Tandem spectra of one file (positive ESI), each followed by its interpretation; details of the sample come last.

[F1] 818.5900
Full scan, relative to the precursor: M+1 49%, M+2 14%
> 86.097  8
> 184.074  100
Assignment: Ion formula C44H85NO10P+; adduct and structure open. Class: Glycerophospholipids. Estimated probability 0.99. RT 138 s. Collision energy 30.
Peak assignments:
86.097 C5H12N+
184.074 C9H12O4+•

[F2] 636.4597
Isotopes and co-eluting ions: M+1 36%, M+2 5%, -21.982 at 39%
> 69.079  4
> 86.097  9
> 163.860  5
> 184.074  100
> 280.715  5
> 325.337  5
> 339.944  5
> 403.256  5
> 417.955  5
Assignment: Fragments are those of a phosphatidylcholine. Mass fits PC 25:0, C33H66NO8P, as [M+H]+. RT 139 s. Collision energy 30.
Peak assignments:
86.097 C5H12N+
184.074 C5H15NO4P+

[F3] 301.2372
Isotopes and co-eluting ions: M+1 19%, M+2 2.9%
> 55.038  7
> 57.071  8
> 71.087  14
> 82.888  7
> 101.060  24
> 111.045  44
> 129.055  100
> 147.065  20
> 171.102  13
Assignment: Ion C17H33O4+, likely [M+H]+ of C17H32O4; structure open. Class: Fatty Acyls. Estimated probability 0.99. RT 139 s. Collision energy 30.
Chance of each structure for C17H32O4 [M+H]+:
6-O-octan-2-yl 1-O-propyl hexanedioate, CCCCCCC(C)OC(=O)CCCCC(=O)OCCC, p=9%
6-O-(2-ethylhexyl) 1-O-propyl hexanedioate, CCCCC(CC)COC(=O)CCCCC(=O)OCCC, p=8%
6-O-octyl 1-O-propyl hexanedioate, CCCCCCCCOC(=O)CCCCC(=O)OCCC, p=5%
something else, p=78%
Peak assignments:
57.071 C4H9+
71.087 C5H11+
101.060 C5H9O2+
111.045 C6H7O2+
129.055 C6H9O3+
147.065 C6H11O4+
171.102 C9H15O3+

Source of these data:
Species: Homo sapiens
Mass spectrometer: Thermo Q Exactive Orbitrap
Sample: clinical group: healthy control; material: whole blood; method: reversed-phase C18, positive mode; extract: methanol; disease state: Healthy control; chromatography: Reversed phase; Phenomenex Kinetex C18 (30 x 2.1mm,1.7um)
Project: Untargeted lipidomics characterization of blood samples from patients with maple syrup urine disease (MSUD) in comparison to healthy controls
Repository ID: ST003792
